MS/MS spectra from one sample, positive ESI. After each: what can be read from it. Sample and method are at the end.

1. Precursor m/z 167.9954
strong (>30%): 135.014 167.994 [C7H6NS2+ (precursor)]
medium (5-30%): 109.011 [C6H5S+ loss of CHNS] 124.021 [C6H6NS+ loss of CS] 136.021 [C7H6NS+ loss of S]
weak (<5%): 84.955 104.049 [C7H6N+ loss of S2] 108.004 110.017 125.984 126.015 134.006 138.012 140.982 [C6H5S2+ loss of HCN]
What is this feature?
Tentative: 2-Mercaptobenzothiazole (C7H5NS2, [M+H]+), c1cccc2sc(=S)[nH]c12, or a close isomer. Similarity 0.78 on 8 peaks. Observed at 5.0 min.

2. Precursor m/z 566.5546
strong (>30%): 226.948 264.270 [C18H34N+] 282.279 [C18H36NO+] 300.293 310.308 [C20H40NO+] 548.535 [C36H70NO2+ loss of H2O] 549.537 566.551 [C36H72NO3+ (precursor)]
medium (5-30%): 158.965 311.315 328.320 [C20H42NO2+] 362.921 430.918 527.407
What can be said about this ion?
Lipid: Cer 18:1;O2/18:0 (C36H71NO3, [M+H]+). Observed at 13.9 min.

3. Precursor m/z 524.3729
strong (>30%): 184.073 524.371 [C26H55NO7P+ (precursor)]
medium (5-30%): 104.106 [C5H14NO+] 124.999 [C2H6O4P+] 166.061 [C5H13NO3P+] 185.075 220.899 341.298 405.185 484.146 488.218 501.905 506.348 507.356
Identity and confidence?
LPC 18:0, C26H54NO7P, [M+H]+; lysophosphatidylcholine by its class-specific fragments. Observed at 10.1 min.

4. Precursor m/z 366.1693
strong (>30%): 199.180 [C11H23N2O+]
medium (5-30%): 99.053 [C4H7N2O+] 130.159 [C8H20N+] 143.116 [C7H15N2O+] 165.976 [C7H4NS2+] 194.009 [C9H8NS2+] 200.184 209.021 [C9H9N2S2+] 215.186 237.015 [C10H9N2OS2+] 238.017 239.013 278.935 346.951
Annotation?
Ion C18H28N3OS2+, likely [M+H]+ of C18H27N3OS2; structure open. Likely class: Benzothiazoles. (p = 0.90). Observed at 9.5 min.

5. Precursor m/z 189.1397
strong (>30%): 134.095 [C9H12N+ loss of C3H5N] 149.121 189.139 [C12H17N2+ (precursor)]
medium (5-30%): 117.070 [C9H9+ loss of C3H8N2] 119.076 121.100 [C9H13+ loss of C3H4N2] 135.100 148.111 [C10H14N+ loss of C2H3N] 148.131 150.126 153.069 160.115 162.124 172.113 [C12H14N+ loss of NH3]
Which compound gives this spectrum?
Ion C12H17N2+, likely [M+H]+ of C12H16N2; structure open. (p = 0.91). Observed at 13.3 min.
Possible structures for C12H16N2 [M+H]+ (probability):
- Ipidacrine, Nc1c2c(nc3c1CCC3)CCCC2 (6%)
- 2-(2,3,5,6-tetramethylanilino)acetonitrile, Cc1cc(C)c(C)c(NCC#N)c1C (5%)
- other (89%)

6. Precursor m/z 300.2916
strong (>30%): 282.279 [C18H36NO+ loss of H2O] 300.289 [C18H38NO2+ (precursor)]
medium (5-30%): 100.075 [C5H10NO+] 118.088 257.244 [C16H33O2+ loss of C2H5N] 283.281
weak (<5%): 165.986 185.096 188.952 210.024 217.059 264.004 281.057 283.165
Which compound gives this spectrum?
Ion C18H38NO2+, likely [M+H]+ of C18H37NO2; structure open. (p = 0.91). Observed at 8.3 min.

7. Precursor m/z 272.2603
strong (>30%): 254.247 [C16H32NO+ loss of H2O] 272.258 [C16H34NO2+ (precursor)]
medium (5-30%): 100.077 [C5H10NO+] 128.950 151.970 183.030 208.918 212.233 220.142 240.003 255.252
weak (<5%): 102.085 202.946 231.981
Identity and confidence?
Composition C16H34NO2+; not identified further. (p = 0.94). Observed at 7.2 min.

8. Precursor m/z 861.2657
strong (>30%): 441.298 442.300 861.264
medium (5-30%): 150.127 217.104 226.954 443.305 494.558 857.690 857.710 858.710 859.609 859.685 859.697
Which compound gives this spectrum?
Not annotated. Observed at 13.8 min.

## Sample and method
Organism: Streptococcus parasanguinis
Mass spectrometer: maXis
Sample: material: biofilm extract
Dataset: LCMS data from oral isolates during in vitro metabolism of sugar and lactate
